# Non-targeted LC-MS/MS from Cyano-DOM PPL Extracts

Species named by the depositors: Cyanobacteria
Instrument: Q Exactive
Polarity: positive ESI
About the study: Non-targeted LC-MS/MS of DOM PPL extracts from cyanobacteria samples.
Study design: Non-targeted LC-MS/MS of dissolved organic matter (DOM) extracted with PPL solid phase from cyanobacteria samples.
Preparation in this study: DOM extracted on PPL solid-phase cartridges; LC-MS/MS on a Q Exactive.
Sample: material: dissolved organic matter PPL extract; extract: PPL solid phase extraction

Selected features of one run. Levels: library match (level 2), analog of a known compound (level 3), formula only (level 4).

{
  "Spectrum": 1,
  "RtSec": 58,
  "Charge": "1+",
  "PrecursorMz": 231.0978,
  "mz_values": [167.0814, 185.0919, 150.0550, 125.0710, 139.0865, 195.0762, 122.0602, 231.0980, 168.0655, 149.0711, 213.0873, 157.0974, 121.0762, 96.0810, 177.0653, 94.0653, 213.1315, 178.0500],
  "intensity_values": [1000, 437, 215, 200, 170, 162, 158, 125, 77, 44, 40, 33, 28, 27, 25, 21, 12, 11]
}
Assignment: C9H15N2O5+; most likely C9H14N2O5 as [M+H]+. No structure assigned. (p = 0.86).
Peak assignments: 231.0980 precursor; 195.0762 C9H11N2O3+ loss of 2 H2O; 185.0919 C8H13N2O3+ loss of CH2O2; 168.0655 C8H10NO3+ loss of CH5NO2; 167.0814 C8H11N2O2+ loss of CH2O2 + H2O; 150.0550 C8H8NO2+ loss of CH7NO3; 149.0711 C8H9N2O+ loss of CH6O4; 139.0865 C7H11N2O+ loss of C2H4O4; 125.0710 C6H9N2O+ loss of C3H6O4; 122.0602 C7H8NO+ loss of C2H7NO4

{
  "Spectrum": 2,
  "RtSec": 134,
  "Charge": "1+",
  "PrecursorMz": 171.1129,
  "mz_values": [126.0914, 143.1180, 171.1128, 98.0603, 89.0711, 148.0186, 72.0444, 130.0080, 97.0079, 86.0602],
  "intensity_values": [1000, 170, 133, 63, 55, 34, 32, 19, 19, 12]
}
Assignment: The ion is C8H15N2O2+. (p = 1.00).
Peak assignments: 171.1128 precursor; 143.1180 C7H15N2O+ loss of CO; 126.0914 C7H12NO+ loss of CH3NO; 98.0603 C5H8NO+ loss of C3H7NO; 89.0711 C3H9N2O+ loss of C5H6O
Possible structures for C8H14N2O2 [M+H]+ (probability): Levetiracetam, CCC(C(N)=O)N1CCCC1=O (0.10); N-(3-formamidopropyl)but-2-enamide, CC=CC(=O)NCCCNC=O (0.03); something else (0.87)

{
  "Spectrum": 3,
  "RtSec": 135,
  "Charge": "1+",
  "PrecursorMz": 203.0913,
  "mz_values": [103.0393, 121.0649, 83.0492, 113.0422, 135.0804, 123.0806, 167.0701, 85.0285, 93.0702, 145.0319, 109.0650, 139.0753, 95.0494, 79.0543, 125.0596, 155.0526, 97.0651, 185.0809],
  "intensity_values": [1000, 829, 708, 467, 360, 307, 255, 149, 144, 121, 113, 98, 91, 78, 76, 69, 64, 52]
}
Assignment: The ion is C9H15O5+. Another ion of the same compound would help confirm this. (p = 0.91).
Peak assignments: 185.0809 C9H13O4+ loss of H2O; 167.0701 C9H11O3+ loss of 2 H2O; 139.0753 C8H11O2+ loss of CH2O2 + H2O; 125.0596 C7H9O2+ loss of C2H6O3; 123.0806 C8H11O+ loss of CH4O4; 121.0649 C8H9O+ loss of CH6O4; 109.0650 C7H9O+ loss of C2H6O4; 103.0393 C4H7O3+ loss of C5H8O2; 97.0651 C6H9O+ loss of C3H6O4; 95.0494 C6H7O+ loss of C3H8O4; 93.0702 C7H9+ loss of C2H6O5; 85.0285 C4H5O2+ loss of C5H10O3; 83.0492 C5H7O+ loss of C4H8O4; 79.0543 C6H7+ loss of C3H8O5

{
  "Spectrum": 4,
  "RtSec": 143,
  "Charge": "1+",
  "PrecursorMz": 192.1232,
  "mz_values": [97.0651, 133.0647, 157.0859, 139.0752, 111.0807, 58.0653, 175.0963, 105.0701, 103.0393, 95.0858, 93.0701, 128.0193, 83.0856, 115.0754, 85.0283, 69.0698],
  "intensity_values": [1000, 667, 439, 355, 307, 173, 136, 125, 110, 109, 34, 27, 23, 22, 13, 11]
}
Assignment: C8H18NO4+; most likely C8H14O4 as [M+NH4]+. No structure assigned. (p = 0.94).
Peak assignments: 175.0963 C8H15O4+ loss of NH3; 157.0859 C8H13O3+ loss of H2O + NH3; 139.0752 C8H11O2+ loss of 2 H2O + NH3; 111.0807 C7H11O+ loss of CH7NO3; 103.0393 C4H7O3+ loss of C4H11NO; 97.0651 C6H9O+ loss of C2H9NO3; 95.0858 C7H11+ loss of CH7NO4

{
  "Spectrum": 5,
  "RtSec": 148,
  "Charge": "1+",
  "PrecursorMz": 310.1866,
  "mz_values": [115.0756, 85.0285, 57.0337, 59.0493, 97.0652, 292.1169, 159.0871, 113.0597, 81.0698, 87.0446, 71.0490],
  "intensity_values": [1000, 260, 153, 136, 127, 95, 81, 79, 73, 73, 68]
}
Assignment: C13H28NO7+; most likely C13H24O7 as [M+NH4]+. No structure assigned. (p = 0.94).
Peak assignments: 115.0756 C6H11O2+ loss of C7H17NO5; 113.0597 C6H9O2+ loss of C7H19NO5; 97.0652 C6H9O+; 87.0446 C4H7O2+; 85.0285 C4H5O2+; 81.0698 C6H9+; 71.0490 C4H7O+; 59.0493 C3H7O+; 57.0337 C3H5O+
Possible structures for C13H24O7 [M+NH4]+ (probability): COC1CC(OC2C(O)CC(O)OC2C)OC(C)C1O (0.08); COC1C(O)C(C)OC(OC2CCC(O)C(C)O2)C1O (in silico) (0.06); COC1OC(C)C(O)C(OC2CCC(O)C(C)O2)C1O (0.05); COC1C(O)OC(C)C(O)C1OC1CCC(O)C(C)O1 (in silico) (0.03); something else (0.78)

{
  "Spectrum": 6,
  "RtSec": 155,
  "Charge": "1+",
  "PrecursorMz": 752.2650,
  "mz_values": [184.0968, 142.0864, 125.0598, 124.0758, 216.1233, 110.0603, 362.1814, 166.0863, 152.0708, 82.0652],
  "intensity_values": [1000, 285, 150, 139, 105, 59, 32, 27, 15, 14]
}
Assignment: Level 4: C24H50NO25+.
Peak assignments: 216.1233 C10H18NO4+; 184.0968 C9H14NO3+; 125.0598 C7H9O2+

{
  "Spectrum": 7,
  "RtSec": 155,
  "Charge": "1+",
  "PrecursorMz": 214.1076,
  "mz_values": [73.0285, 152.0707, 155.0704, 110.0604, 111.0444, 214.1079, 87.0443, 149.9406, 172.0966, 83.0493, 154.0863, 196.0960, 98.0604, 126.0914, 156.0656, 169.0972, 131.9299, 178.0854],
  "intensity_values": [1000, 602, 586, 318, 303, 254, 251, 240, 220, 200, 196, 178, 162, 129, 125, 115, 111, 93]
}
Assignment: The ion is C10H16NO4+. (p = 1.00).
Peak assignments: 214.1079 precursor; 196.0960 C10H14NO3+ loss of H2O; 178.0854 C10H12NO2+ loss of 2 H2O; 172.0966 C8H14NO3+ loss of C2H2O; 156.0656 C7H10NO3+ loss of C3H6O; 155.0704 C8H11O3+ loss of C2H5NO; 154.0863 C8H12NO2+ loss of C2H4O2; 152.0707 C8H10NO2+ loss of C2H6O2; 126.0914 C7H12NO+ loss of C3H4O3; 111.0444 C6H7O2+ loss of C4H9NO2; 110.0604 C6H8NO+ loss of C4H8O3; 98.0604 C5H8NO+ loss of C5H8O3; 87.0443 C4H7O2+ loss of C6H9NO2; 83.0493 C5H7O+ loss of C5H9NO3; 73.0285 C3H5O2+ loss of C7H11NO2

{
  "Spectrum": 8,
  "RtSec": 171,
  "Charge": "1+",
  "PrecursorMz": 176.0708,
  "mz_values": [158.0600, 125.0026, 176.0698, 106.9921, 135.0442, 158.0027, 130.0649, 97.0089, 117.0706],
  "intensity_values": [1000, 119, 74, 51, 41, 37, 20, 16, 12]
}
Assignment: C10H10NO2+; most likely C10H9NO2 as [M+H]+. No structure assigned. (p = 0.95).
Peak assignments: 176.0698 precursor; 158.0600 C10H8NO+ loss of H2O; 135.0442 C8H7O2+ loss of C2H3N

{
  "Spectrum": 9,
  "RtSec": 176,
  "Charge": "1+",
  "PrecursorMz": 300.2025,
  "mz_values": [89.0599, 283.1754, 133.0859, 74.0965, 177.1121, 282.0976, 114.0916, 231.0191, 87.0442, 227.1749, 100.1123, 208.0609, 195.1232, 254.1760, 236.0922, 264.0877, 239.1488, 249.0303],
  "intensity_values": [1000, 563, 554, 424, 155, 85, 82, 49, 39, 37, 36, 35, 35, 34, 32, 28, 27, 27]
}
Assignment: The ion is C12H30NO7+. Class: Organooxygen compounds. (p = 1.00).
Peak assignments: 283.1754 C12H27O7+ loss of NH3; 133.0859 C6H13O3+ loss of C6H17NO4; 89.0599 C4H9O2+

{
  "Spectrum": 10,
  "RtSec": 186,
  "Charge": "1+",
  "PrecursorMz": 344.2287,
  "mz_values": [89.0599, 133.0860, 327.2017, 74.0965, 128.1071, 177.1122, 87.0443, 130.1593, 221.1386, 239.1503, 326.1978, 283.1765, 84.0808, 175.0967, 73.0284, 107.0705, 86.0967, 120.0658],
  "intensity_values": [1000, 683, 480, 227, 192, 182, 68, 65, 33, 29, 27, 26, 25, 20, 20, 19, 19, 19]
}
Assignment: The ion is C14H34NO8+. Class: Organooxygen compounds. (p = 1.00).
Peak assignments: 327.2017 C14H31O8+ loss of NH3; 177.1122 C8H17O4+ loss of C6H17NO4; 133.0860 C6H13O3+; 89.0599 C4H9O2+; 87.0443 C4H7O2+

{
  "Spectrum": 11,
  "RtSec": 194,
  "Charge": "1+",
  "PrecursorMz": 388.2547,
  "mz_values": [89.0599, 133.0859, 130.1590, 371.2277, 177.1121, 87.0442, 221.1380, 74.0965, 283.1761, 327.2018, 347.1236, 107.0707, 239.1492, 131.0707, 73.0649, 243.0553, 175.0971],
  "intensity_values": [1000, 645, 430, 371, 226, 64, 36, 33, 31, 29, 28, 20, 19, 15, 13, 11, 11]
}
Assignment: The ion is C16H38NO9+. (p = 0.99).
Peak assignments: 371.2277 C16H35O9+ loss of NH3; 177.1121 C8H17O4+; 133.0859 C6H13O3+; 89.0599 C4H9O2+; 87.0442 C4H7O2+

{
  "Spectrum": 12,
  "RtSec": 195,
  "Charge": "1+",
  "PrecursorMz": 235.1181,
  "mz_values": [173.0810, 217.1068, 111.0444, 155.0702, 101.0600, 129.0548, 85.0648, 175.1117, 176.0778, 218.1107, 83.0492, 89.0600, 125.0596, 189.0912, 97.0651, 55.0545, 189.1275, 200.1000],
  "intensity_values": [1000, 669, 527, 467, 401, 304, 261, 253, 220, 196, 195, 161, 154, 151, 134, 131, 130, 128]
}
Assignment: C10H19O6+; most likely C10H18O6 as [M+H]+. No structure assigned. (p = 0.99).
Peak assignments: 217.1068 C10H17O5+ loss of H2O; 173.0810 C8H13O4+ loss of C2H6O2; 155.0702 C8H11O3+ loss of C2H8O3; 129.0548 C6H9O3+ loss of C4H10O3; 125.0596 C7H9O2+ loss of C3H10O4; 111.0444 C6H7O2+ loss of C4H12O4; 101.0600 C5H9O2+ loss of C5H10O4; 97.0651 C6H9O+ loss of C4H10O5; 89.0600 C4H9O2+ loss of C6H10O4; 85.0648 C5H9O+ loss of C5H10O5; 83.0492 C5H7O+ loss of C5H12O5; 55.0545 C4H7+ loss of C6H12O6
Possible structures for C10H18O6 [M+H]+ (probability): 6-[2-(2-hydroxyethoxy)ethoxy]-6-oxohexanoic acid, O=C(O)CCCCC(=O)OCCOCCO (0.10); bis(2-hydroxyethyl) hexanedioate, O=C(CCCCC(=O)OCCO)OCCO (0.07); something else (0.83)

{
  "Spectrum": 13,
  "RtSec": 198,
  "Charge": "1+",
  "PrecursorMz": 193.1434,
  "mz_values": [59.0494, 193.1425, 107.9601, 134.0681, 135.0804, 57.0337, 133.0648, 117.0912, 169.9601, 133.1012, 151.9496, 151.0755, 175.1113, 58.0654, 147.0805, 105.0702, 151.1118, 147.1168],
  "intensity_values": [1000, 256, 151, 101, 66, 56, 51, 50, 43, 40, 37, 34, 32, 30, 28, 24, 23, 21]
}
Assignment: C9H21O4+; most likely C9H20O4 as [M+H]+. No structure assigned. Class: Organooxygen compounds. (p = 0.94).
Peak assignments: 193.1425 precursor; 117.0912 C6H13O2+ loss of C3H8O2; 59.0494 C3H7O+ loss of C6H14O3; 57.0337 C3H5O+ loss of C6H16O3
Possible structures for C9H20O4 [M+H]+ (probability): 2-[2-(2-hydroxypropoxy)propoxy]propan-1-ol, CC(O)COC(C)COC(C)CO (0.33); 3-[3-(3-hydroxypropoxy)propoxy]propan-1-ol, OCCCOCCCOCCCO (0.07); something else (0.60)

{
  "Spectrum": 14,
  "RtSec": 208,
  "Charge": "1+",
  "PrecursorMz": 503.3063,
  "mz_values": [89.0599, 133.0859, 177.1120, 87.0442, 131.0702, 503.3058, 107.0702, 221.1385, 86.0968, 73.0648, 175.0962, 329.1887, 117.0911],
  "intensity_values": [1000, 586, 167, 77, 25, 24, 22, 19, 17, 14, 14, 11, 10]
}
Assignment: C22H46O12, seen as [M+H]+. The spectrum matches undecaethylene glycol, OCCOCCOCCOCCOCCOCCOCCOCCOCCOCCOCCO (MSI level 2). (Organooxygen compounds).
Peak assignments: 503.3058 precursor; 221.1385 C10H21O5+ (*CCOCCOCCOCCOCCO); 177.1120 C8H17O4+ (*CCOCCOCCOCCO); 175.0962 C8H15O4+; 133.0859 C6H13O3+ (*CCOCCOCCO); 131.0702 C6H11O3+; 117.0911 C6H13O2+; 107.0702 C4H11O3+ (*OCCOCCO); 89.0599 C4H9O2+ (*CCOCCO); 87.0442 C4H7O2+

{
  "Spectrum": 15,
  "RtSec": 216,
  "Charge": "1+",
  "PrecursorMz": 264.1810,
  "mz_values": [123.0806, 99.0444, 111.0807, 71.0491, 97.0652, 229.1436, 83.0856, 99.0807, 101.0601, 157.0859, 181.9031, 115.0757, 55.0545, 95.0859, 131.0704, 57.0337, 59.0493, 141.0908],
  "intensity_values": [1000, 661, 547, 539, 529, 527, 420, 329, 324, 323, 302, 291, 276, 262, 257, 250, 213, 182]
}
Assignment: C12H26NO5+; most likely C12H22O5 as [M+NH4]+. No structure assigned. (p = 0.96).
Peak assignments: 229.1436 C12H21O4+ loss of H2O + NH3; 141.0908 C8H13O2+ loss of C4H13NO3; 131.0704 C6H11O3+ loss of C6H15NO2; 123.0806 C8H11O+ loss of C4H15NO4; 115.0757 C6H11O2+ loss of C6H15NO3; 111.0807 C7H11O+ loss of C5H15NO4; 101.0601 C5H9O2+ loss of C7H17NO3; 99.0807 C6H11O+ loss of C6H15NO4; 99.0444 C5H7O2+ loss of C7H19NO3; 97.0652 C6H9O+ loss of C6H17NO4; 95.0859 C7H11+ loss of C5H15NO5; 83.0856 C6H11+ loss of C6H15NO5; 71.0491 C4H7O+ loss of C8H19NO4; 59.0493 C3H7O+; 57.0337 C3H5O+; 55.0545 C4H7+

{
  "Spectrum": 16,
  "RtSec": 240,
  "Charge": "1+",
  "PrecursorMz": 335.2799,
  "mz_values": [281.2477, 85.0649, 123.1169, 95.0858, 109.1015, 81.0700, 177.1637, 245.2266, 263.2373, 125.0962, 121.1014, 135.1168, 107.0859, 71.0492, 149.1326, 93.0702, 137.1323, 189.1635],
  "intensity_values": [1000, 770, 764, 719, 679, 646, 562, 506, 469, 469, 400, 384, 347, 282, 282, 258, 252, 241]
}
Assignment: C18H39O5+; most likely C18H38O5 as [M+H]+. No structure assigned. Class: Fatty Acyls. (p = 0.98).
Peak assignments: 281.2477 C18H33O2+ loss of 3 H2O; 263.2373 C18H31O+ loss of H8O4; 245.2266 C18H29+ loss of H10O5; 177.1637 C13H21+ loss of C5H18O5; 149.1326 C11H17+ loss of C7H22O5; 137.1323 C10H17+ loss of C8H22O5; 135.1168 C10H15+; 125.0962 C8H13O+; 123.1169 C9H15+; 121.1014 C9H13+; 109.1015 C8H13+; 107.0859 C8H11+; 95.0858 C7H11+; 93.0702 C7H9+; 85.0649 C5H9O+; 81.0700 C6H9+; 71.0492 C4H7O+

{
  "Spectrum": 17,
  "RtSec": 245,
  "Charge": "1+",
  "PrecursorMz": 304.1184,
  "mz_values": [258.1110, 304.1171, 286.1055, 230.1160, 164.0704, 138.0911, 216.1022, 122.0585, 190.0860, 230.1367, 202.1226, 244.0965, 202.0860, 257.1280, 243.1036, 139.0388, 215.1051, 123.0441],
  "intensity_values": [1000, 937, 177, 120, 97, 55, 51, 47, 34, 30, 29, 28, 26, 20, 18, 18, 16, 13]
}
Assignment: The ion is C16H18NO5+. (p = 1.00).
Peak assignments: 304.1171 precursor; 258.1110 C15H16NO3+ loss of CH2O2; 216.1022 C13H14NO2+ loss of C3H4O3; 164.0704 C9H10NO2+ loss of C7H8O3; 138.0911 C8H12NO+ loss of C8H6O4

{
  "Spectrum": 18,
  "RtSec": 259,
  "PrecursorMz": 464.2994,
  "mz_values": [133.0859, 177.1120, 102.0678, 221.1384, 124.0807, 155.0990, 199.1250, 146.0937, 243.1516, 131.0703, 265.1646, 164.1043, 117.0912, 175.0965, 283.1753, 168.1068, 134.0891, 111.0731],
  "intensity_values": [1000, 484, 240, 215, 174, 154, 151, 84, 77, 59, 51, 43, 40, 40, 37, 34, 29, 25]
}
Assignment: No confident match or formula.

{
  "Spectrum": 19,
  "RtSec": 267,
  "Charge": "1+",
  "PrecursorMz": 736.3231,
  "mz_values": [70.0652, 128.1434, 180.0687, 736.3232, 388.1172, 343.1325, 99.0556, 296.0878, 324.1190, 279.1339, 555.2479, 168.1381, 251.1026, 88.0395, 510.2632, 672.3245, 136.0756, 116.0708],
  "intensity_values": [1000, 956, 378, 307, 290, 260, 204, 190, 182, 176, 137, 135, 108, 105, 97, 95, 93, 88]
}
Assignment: C34H50N5O11S+; most likely C34H49N5O11S as [M+H]+. No structure assigned. (p = 0.96).
Peak assignments: 736.3232 precursor; 324.1190 C14H18N3O6+; 296.0878 C12H14N3O6+; 279.1339 C14H19N2O4+; 251.1026 C12H15N2O4+; 180.0687 C6H14NO3S+; 168.1381 C10H18NO+; 136.0756 C8H10NO+; 128.1434 C8H18N+; 116.0708 C5H10NO2+; 99.0556 C4H7N2O+; 88.0395 C3H6NO2+; 70.0652 C4H8N+
Possible structures for C34H49N5O11S [M+H]+ (probability): CCCCCCCC(N)C(O)C(=O)NC(Cc1ccc(O)cc1)C(=O)N(C)C(CC[S+](C)[O-])C(=O)NC(Cc1ccc(O)c([N+](=O)[O-])c1)C(=O)O (in silico) (0.14); something else (0.86)

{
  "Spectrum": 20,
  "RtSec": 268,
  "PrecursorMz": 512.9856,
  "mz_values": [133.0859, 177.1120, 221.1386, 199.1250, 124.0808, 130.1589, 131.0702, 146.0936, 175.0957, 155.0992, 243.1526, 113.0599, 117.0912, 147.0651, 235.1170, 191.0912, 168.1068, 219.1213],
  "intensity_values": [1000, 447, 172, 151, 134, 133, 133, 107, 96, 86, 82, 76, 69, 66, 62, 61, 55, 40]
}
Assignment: Unknown.
